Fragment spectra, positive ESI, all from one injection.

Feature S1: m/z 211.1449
211.145   100% (C11H19N2O2+ precursor)
194.118   25% (C11H16NO2+ (loss of NH3))
193.135   2%
168.139   49% (C10H18NO+ (loss of HNCO))
151.112   14% (C10H15O+ (loss of CH4N2O))
133.101   14% (C10H13+ (loss of CH6N2O2))
110.097   3% (C7H12N+ (loss of C4H7NO2))
109.065   3% (C7H9O+ (loss of C4H10N2O))
107.086   4% (C8H11+ (loss of C3H8N2O2))
93.070   14% (C7H9+ (loss of C4H10N2O2))
Result: Composition C11H19N2O2+; not identified further. Estimated probability 0.99. Elutes at 256 s.

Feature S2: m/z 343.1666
343.167   6% (C19H23N2O4+ precursor)
283.144   2%
196.097   53% (C10H14NO3+ (loss of C9H9NO))
179.070   31% (C10H11O3+ (loss of C9H12N2O))
147.044   4% (C9H7O2+ (loss of C10H16N2O2))
137.060   9% (C8H9O2+)
136.076   29% (C8H10NO+)
120.081   100% (C8H10N+)
119.049   3%
Result: Likely formula C19H22N2O4 ([M+H]+, ion C19H23N2O4+). Class: Carboxylic acids and derivatives. Estimated probability 0.98. Elutes at 282 s.
Ranked candidates for C19H22N2O4 [M+H]+: COC(=O)C(Cc1ccc(O)cc1)NC(=O)C(N)Cc1ccccc1 (in silico) (0.19) | something else (0.81)

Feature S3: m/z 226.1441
226.143   17% (C12H20NO3+ precursor)
181.122   22% (C11H17O2+ (loss of CH3NO))
163.112   100% (C11H15O+ (loss of CH5NO2))
145.101   27% (C11H13+ (loss of CH7NO3))
135.117   60% (C10H15+ (loss of C2H5NO3))
121.101   14% (C9H13+ (loss of C3H7NO3))
107.086   17% (C8H11+ (loss of C4H9NO3))
95.086   23% (C7H11+ (loss of C5H9NO3))
93.070   17% (C7H9+ (loss of C5H11NO3))
81.070   10% (C6H9+ (loss of C6H11NO3))
Result: Composition C12H20NO3+; not identified further. Estimated probability 1.00. Elutes at 314 s.

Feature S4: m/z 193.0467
176.020   18% (C6H10NOS2+ (loss of NH3))
122.009   62% (C3H8NS2+ (loss of C3H5NO))
88.022   100% (C3H6NS+ (loss of C3H7NOS))
Result: Composition C6H13N2OS2+; not identified further. Class: Carboxylic acids and derivatives. Estimated probability 1.00. Elutes at 232 s.

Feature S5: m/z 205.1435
145.101   2%
105.055   50% (C4H9O3+ (loss of C6H12O))
101.096   9% (C6H13O+ (loss of C4H8O3))
91.039   5% (C3H7O3+ (loss of C7H14O))
87.044   11% (C4H7O2+ (loss of C6H14O2))
83.086   100% (C6H11+ (loss of C4H10O4))
Result: Likely formula C10H20O4 ([M+H]+, ion C10H21O4+). Estimated probability 0.99. Elutes at 321 s.
Ranked candidates for C10H20O4 [M+H]+: COCCC(=O)OCCCCCCO (in silico) (0.08) | CC(O)CC(=O)OCCCCCCO (in silico) (0.03) | something else (0.89)

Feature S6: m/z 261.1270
261.127   100% (C11H21N2O3S+ precursor)
237.909   4%
201.107   2%
201.090   2%
164.074   67% (C6H14NO2S+ (loss of C5H7NO))
153.102   7% (C8H13N2O+ (loss of C3H8O2S))
147.048   12% (C6H11O2S+ (loss of C5H10N2O))
144.066   4% (C6H10NO3+ (loss of C5H11NS))
104.053   14% (C4H10NS+ (loss of C7H11NO3))
95.049   2%
Result: Likely formula C11H20N2O3S ([M+H]+, ion C11H21N2O3S+). Class: Carboxylic acids and derivatives. Estimated probability 0.99. Elutes at 166 s.
Ranked candidates for C11H20N2O3S [M+H]+: COC(=O)C(CCSC)NC(=O)C1CCCN1 (in silico) (0.22) | something else (0.78)

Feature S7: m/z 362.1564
201.087   24% (C8H13N2O4+ (loss of C6H11NO4))
173.092   52% (C7H13N2O3+ (loss of C7H11NO5))
162.076   100% (C6H12NO4+)
141.066   97% (C6H9N2O2+)
127.050   8% (C5H7N2O2+)
124.040   28% (C6H6NO2+)
116.071   12% (C5H10NO2+)
102.055   70% (C4H8NO2+)
96.045   22% (C5H6NO+)
84.045   22% (C4H6NO+)
Result: Likely formula C14H23N3O8 ([M+H]+, ion C14H24N3O8+). Estimated probability 0.99. Elutes at 165 s.

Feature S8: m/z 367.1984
367.201   13% (C17H27N4O5+ precursor)
270.145   31% (C12H20N3O4+ (loss of C5H7NO))
264.135   8% (C13H18N3O3+ (loss of C4H9NO2))
236.139   5% (C12H18N3O2+ (loss of C5H9NO3))
213.124   16% (C10H17N2O3+ (loss of C7H10N2O2))
199.108   5% (C9H15N2O3+ (loss of C8H12N2O2))
167.082   100% (C8H11N2O2+)
139.087   53% (C7H11N2O+)
116.071   7% (C5H10NO2+)
111.092   32% (C6H11N2+)
Result: Likely formula C17H26N4O5 ([M+H]+, ion C17H27N4O5+). Class: Carboxylic acids and derivatives. Estimated probability 0.95. Elutes at 128 s.

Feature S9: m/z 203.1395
203.140   4% (C9H19N2O3+ precursor)
171.113   4%
162.008   3%
146.118   64% (C7H16NO2+ (loss of C2H3NO))
143.118   64% (C7H15N2O+ (loss of C2H4O2))
86.097   100% (C5H12N+ (loss of C4H7NO3))
86.060   2%
84.960   3%
Result: Composition C9H19N2O3+; not identified further. Class: Carboxylic acids and derivatives. Estimated probability 1.00. Elutes at 198 s.

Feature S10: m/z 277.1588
277.158   12% (C12H25N2O3S+ precursor)
217.140   4%
169.134   11% (C9H17N2O+ (loss of C3H8O2S))
164.074   100% (C6H14NO2S+ (loss of C6H11NO))
157.102   2%
147.048   27% (C6H11O2S+ (loss of C6H14N2O))
116.071   4% (C5H10NO2+ (loss of C7H15NOS))
104.053   32% (C4H10NS+ (loss of C8H15NO3))
86.097   77% (C5H12N+ (loss of C7H13NO3S))
Result: Likely formula C12H24N2O3S ([M+H]+, ion C12H25N2O3S+). Class: Carboxylic acids and derivatives. Estimated probability 1.00. Elutes at 252 s.
Ranked candidates for C12H24N2O3S [M+H]+: COC(=O)C(CCSC)NC(=O)C(N)CC(C)C (in silico) (0.12) | something else (0.88)

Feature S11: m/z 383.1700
383.169   100% (C19H27O8+ precursor)
365.160   35% (C19H25O7+ (loss of H2O))
319.154   20% (C18H23O5+ (loss of CH2O2 + H2O))
305.139   22% (C17H21O5+ (loss of C2H6O3))
301.144   21% (C18H21O4+ (loss of CH6O4))
287.128   19% (C17H19O4+ (loss of C2H8O4))
259.133   17% (C16H19O3+ (loss of C3H8O5))
217.087   17% (C13H13O3+ (loss of C6H14O5))
171.117   21% (C13H15+)
117.055   23% (C5H9O3+)
Result: Ion formula probably C19H27O8+. Estimated probability 0.86. Elutes at 318 s.

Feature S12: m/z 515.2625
515.262   100% (C25H35N6O6+ precursor)
498.235   14% (C25H32N5O6+ (loss of NH3))
275.150   41% (C14H19N4O2+)
260.139   6% (C14H18N3O2+)
233.128   9% (C13H17N2O2+)
196.097   10% (C10H14NO3+)
157.109   15% (C6H13N4O+)
140.082   10% (C6H10N3O+)
136.076   19% (C8H10NO+)
112.087   24% (C5H10N3+)
Result: Likely formula C25H34N6O6 ([M+H]+, ion C25H35N6O6+). Class: Polypeptides. Estimated probability 1.00. Elutes at 193 s.
Ranked candidates for C25H34N6O6 [M+H]+: COC(=O)C(Cc1ccc(O)cc1)NC(=O)C(Cc1ccc(O)cc1)NC(=O)C(N)CCCN=C(N)N (in silico) (0.10) | something else (0.90)

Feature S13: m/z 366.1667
334.129   3%
316.119   2%
205.097   7% (C11H13N2O2+ (loss of C6H11NO4))
177.103   75% (C10H13N2O+ (loss of C7H11NO5))
162.076   100% (C6H12NO4+)
130.050   4% (C5H8NO3+)
120.081   100% (C8H10N+)
102.055   81% (C4H8NO2+)
88.039   7% (C3H6NO2+)
Result: Likely formula C17H23N3O6 ([M+H]+, ion C17H24N3O6+). Class: Carboxylic acids and derivatives. Estimated probability 0.93. Elutes at 249 s.

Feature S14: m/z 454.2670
454.268   48% (C21H36N5O6+ precursor)
367.198   23% (C17H27N4O5+ (loss of C4H9NO))
258.145   97% (C11H20N3O4+ (loss of C10H16N2O2))
254.151   18% (C12H20N3O3+)
241.119   8% (C11H17N2O4+)
201.124   100% (C9H17N2O3+)
197.128   21% (C10H17N2O2+)
169.134   69% (C9H17N2O+)
155.082   87% (C7H11N2O2+)
127.087   83% (C6H11N2O+)
Result: Likely formula C21H35N5O6 ([M+H]+, ion C21H36N5O6+). Estimated probability 0.96. Elutes at 180 s.

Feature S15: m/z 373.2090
203.103   100% (C8H15N2O4+ (loss of C8H14N2O2))
143.118   12% (C7H15N2O+)
86.097   8% (C5H12N+)
86.060   55% (C4H8NO+)
Result: Likely formula C16H28N4O6 ([M+H]+, ion C16H29N4O6+). Class: Carboxylic acids and derivatives. Estimated probability 0.99. Elutes at 166 s.

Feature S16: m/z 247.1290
229.119   100% (C10H17N2O4+ (loss of H2O))
215.103   21% (C9H15N2O4+ (loss of CH4O))
176.092   67% (C7H14NO4+ (loss of C3H5NO))
169.098   27% (C8H13N2O2+ (loss of C2H6O3))
155.082   21% (C7H11N2O2+ (loss of C3H8O3))
144.066   32% (C6H10NO3+ (loss of C4H9NO2))
116.071   33% (C5H10NO2+ (loss of C5H9NO3))
104.071   37% (C4H10NO2+ (loss of C6H9NO3))
98.060   64% (C5H8NO+ (loss of C5H11NO4))
84.045   41% (C4H6NO+ (loss of C6H13NO4))
Result: Likely formula C10H18N2O5 ([M+H]+, ion C10H19N2O5+). Class: Carboxylic acids and derivatives. Estimated probability 0.98. Elutes at 108 s.

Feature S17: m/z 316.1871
316.187   9% (C14H26N3O5+ precursor)
227.140   6% (C11H19N2O3+ (loss of C3H7NO2))
203.103   100% (C8H15N2O4+ (loss of C6H11NO))
199.144   4% (C10H19N2O2+ (loss of C4H7NO3))
114.055   3%
86.097   10% (C5H12N+)
86.060   45% (C4H8NO+)
Result: Likely formula C14H25N3O5 ([M+H]+, ion C14H26N3O5+). Class: Carboxylic acids and derivatives. Estimated probability 0.99. Elutes at 145 s.

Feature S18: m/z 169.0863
169.086   67% (C9H13O3+ precursor)
151.076   10% (C9H11O2+ (loss of H2O))
141.055   5% (C7H9O3+ (loss of C2H4))
123.081   13% (C8H11O+ (loss of CH2O2))
111.044   100% (C6H7O2+ (loss of C3H6O))
109.065   23% (C7H9O+ (loss of C2H4O2))
109.029   11% (C6H5O2+ (loss of C3H8O))
97.029   6% (C5H5O2+ (loss of C4H8O))
95.049   8% (C6H7O+ (loss of C3H6O2))
81.070   5% (C6H9+ (loss of C3H4O3))
Result: Likely formula C9H12O3 ([M+H]+, ion C9H13O3+). Estimated probability 0.85. Elutes at 199 s.

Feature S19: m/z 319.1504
301.140   100% (C13H21N2O6+ (loss of H2O))
269.113   20% (C12H17N2O5+ (loss of CH6O2))
255.098   23% (C11H15N2O5+ (loss of C2H8O2))
241.119   34% (C11H17N2O4+ (loss of C2H6O3))
176.092   20% (C7H14NO4+ (loss of C6H9NO3))
144.066   50% (C6H10NO3+ (loss of C7H13NO4))
129.019   16% (C5H5O4+ (loss of C8H18N2O3))
116.071   26% (C5H10NO2+)
98.060   95% (C5H8NO+)
84.045   50% (C4H6NO+)
Result: Likely formula C13H22N2O7 ([M+H]+, ion C13H23N2O7+). Class: Carboxylic acids and derivatives. Estimated probability 0.97. Elutes at 179 s.
Ranked candidates for C13H22N2O7 [M+H]+: COC(=O)CCC(N)C(=O)NC(CCC(=O)OC)C(=O)OC (0.27) | COC(=O)CCC(NC(=O)CCC(N)C(=O)OC)C(=O)OC (0.06) | something else (0.67)

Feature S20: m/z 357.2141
357.214   7% (C16H29N4O5+ precursor)
268.165   14% (C13H22N3O3+ (loss of C3H7NO2))
240.171   15% (C12H22N3O2+ (loss of C4H7NO3))
211.144   2%
203.139   5% (C9H19N2O3+ (loss of C7H10N2O2))
183.150   5% (C10H19N2O+ (loss of C6H10N2O4))
155.082   100% (C7H11N2O2+)
127.087   88% (C6H11N2O+)
86.097   34% (C5H12N+)
Result: Likely formula C16H28N4O5 ([M+H]+, ion C16H29N4O5+). Class: Polypeptides. Estimated probability 1.00. Elutes at 177 s.
Ranked candidates for C16H28N4O5 [M+H]+: CC(C)CC(NC(=O)C1CCCN1C(=O)CN)C(=O)NC(C)C(=O)O (in silico) (0.08) | CCC(C)C(NC(=O)C1CCCN1C(=O)CN)C(=O)NC(C)C(=O)O (in silico) (0.03) | something else (0.89)

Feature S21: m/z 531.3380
531.340   5% (C24H51O12+ precursor)
239.149   5% (C10H23O6+)
177.113   16% (C8H17O4+)
143.107   4% (C8H15O2+)
133.086   74% (C6H13O3+)
131.070   5% (C6H11O3+)
99.081   28% (C6H11O+)
89.060   100% (C4H9O2+)
87.044   14% (C4H7O2+)
81.070   6% (C6H9+)
Result: Composition C24H51O12+; not identified further. Class: Organooxygen compounds. Estimated probability 0.98. Elutes at 313 s.

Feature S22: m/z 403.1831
203.103   100% (C8H15N2O4+)
201.088   3%
185.081   14% (C9H13O4+)
173.092   8% (C7H13N2O3+)
157.014   13% (C6H5O5+)
141.066   14% (C6H9N2O2+)
139.003   6%
129.018   23% (C5H5O4+)
124.039   5% (C6H6NO2+)
86.060   50% (C4H8NO+)
Result: Likely formula C16H26N4O8 ([M+H]+, ion C16H27N4O8+). Class: Carboxylic acids and derivatives. Estimated probability 0.99. Elutes at 109 s.

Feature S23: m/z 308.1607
308.160   10% (C15H22N3O4+ precursor)
291.134   8% (C15H19N2O4+ (loss of NH3))
191.118   6% (C11H15N2O+ (loss of C4H7NO3))
165.102   5% (C9H13N2O+ (loss of C6H9NO3))
161.092   53% (C6H13N2O3+ (loss of C9H9NO))
144.066   54% (C6H10NO3+ (loss of C9H12N2O))
131.049   4% (C9H7O+ (loss of C6H15N3O3))
120.081   100% (C8H10N+ (loss of C7H12N2O4))
116.071   3%
84.045   9% (C4H6NO+)
Result: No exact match. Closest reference: Phe-Gln, NC(=O)CCC(NC(=O)C(N)Cc1ccccc1)C(=O)O ([M+H]+ 294.1448), shifted by +14.0157 (+CH2). (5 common, 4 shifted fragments) Likely C15H21N3O4, observed as [M+H]+. Likely change: one more CH2 (methylated form or homolog). The link is tentative. Elutes at 180 s.

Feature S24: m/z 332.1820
233.114   14% (C9H17N2O5+ (loss of C5H9NO))
225.124   34% (C11H17N2O3+ (loss of C3H9NO3))
219.098   18% (C8H15N2O5+ (loss of C6H11NO))
215.139   57% (C10H19N2O3+ (loss of C4H7NO3))
197.129   100% (C10H17N2O2+ (loss of C4H9NO4))
183.113   44% (C9H15N2O2+ (loss of C5H11NO4))
170.118   18% (C9H16NO2+ (loss of C5H10N2O4))
116.071   19% (C5H10NO2+)
98.060   22% (C5H8NO+)
90.055   32% (C3H8NO2+)
Result: Likely formula C14H25N3O6 ([M+H]+, ion C14H26N3O6+). Estimated probability 1.00. Elutes at 151 s.

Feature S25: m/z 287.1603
287.160   26% (C13H23N2O5+ precursor)
240.911   2%
213.124   7% (C10H17N2O3+ (loss of C3H6O2))
199.108   5% (C9H15N2O3+ (loss of C4H8O2))
170.118   32% (C9H16NO2+ (loss of C4H7NO3))
156.102   100% (C8H14NO2+ (loss of C5H9NO3))
82.065   8% (C5H8N+)
Result: Ion formula probably C13H23N2O5+. This ion alone may not settle the call. Estimated probability 0.69. Elutes at 134 s.

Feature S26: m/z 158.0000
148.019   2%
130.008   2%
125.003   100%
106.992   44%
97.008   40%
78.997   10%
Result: Unassigned. Elutes at 93 s.

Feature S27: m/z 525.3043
525.304   70% (C24H41N6O7+ precursor)
436.256   27% (C21H34N5O5+ (loss of C3H7NO2))
357.215   25% (C18H31NO6+•)
300.191   29% (C12H24N6O3+•)
268.166   27% (C13H22N3O3+)
226.119   36% (C10H16N3O3+)
183.150   70% (C10H19N2O+)
155.082   100% (C7H11N2O2+)
127.087   76% (C6H11N2O+)
86.097   35% (C5H12N+)
Result: Likely formula C24H40N6O7 ([M+H]+, ion C24H41N6O7+). Class: Polypeptides. Estimated probability 0.95. Elutes at 213 s.

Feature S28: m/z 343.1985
343.199   8% (C15H27N4O5+ precursor)
286.177   4% (C13H24N3O4+ (loss of C2H3NO))
254.150   21% (C12H20N3O3+ (loss of C3H7NO2))
226.156   16% (C11H20N3O2+ (loss of C4H7NO3))
189.124   7% (C8H17N2O3+ (loss of C7H10N2O2))
170.118   5% (C9H16NO2+ (loss of C6H11N3O3))
169.134   5% (C9H17N2O+ (loss of C6H10N2O4))
155.082   100% (C7H11N2O2+ (loss of C8H16N2O3))
127.087   84% (C6H11N2O+)
90.055   5% (C3H8NO2+)
Result: Likely formula C15H26N4O5 ([M+H]+, ion C15H27N4O5+). Class: Polypeptides. Estimated probability 0.93. Elutes at 133 s.
Ranked candidates for C15H26N4O5 [M+H]+: CC(C)CC(NC(=O)C1CCCN1C(=O)CN)C(=O)NCC(=O)O (in silico) (0.11) | something else (0.89)

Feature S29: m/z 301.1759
301.176   20% (C14H25N2O5+ precursor)
213.124   12% (C10H17N2O3+ (loss of C4H8O2))
170.118   100% (C9H16NO2+ (loss of C5H9NO3))
140.071   4%
82.065   5% (C5H8N+)
Result: Ion formula probably C14H25N2O5+. This ion alone may not settle the call. Estimated probability 0.61. Elutes at 176 s.

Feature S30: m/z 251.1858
251.186   57% (C12H27O5+ precursor)
233.175   19% (C12H25O4+ (loss of H2O))
219.048   10%
163.112   20%
135.102   61% (C6H15O3+ (loss of C6H12O2))
117.091   74% (C6H13O2+ (loss of C6H14O3))
99.081   100% (C6H11O+ (loss of C6H16O4))
85.065   20% (C5H9O+ (loss of C7H18O4))
81.070   76% (C6H9+ (loss of C6H18O5))
79.054   8% (C6H7+ (loss of C6H20O5))
Result: Level 3: C12H26O5 | [M+H]+ | 2,2'-(Oxydimethanediyl)bis(2-ethylpropane-1,3-diol) or isomer | CCC(CO)(CO)COCC(CC)(CO)CO. Elutes at 254 s.

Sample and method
Source given for the study: environmental samples
Acquired on: Q Exactive
Material: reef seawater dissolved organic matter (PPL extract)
Extract: solid-phase extraction (PPL)
Setting: coral reef, Moorea
Project: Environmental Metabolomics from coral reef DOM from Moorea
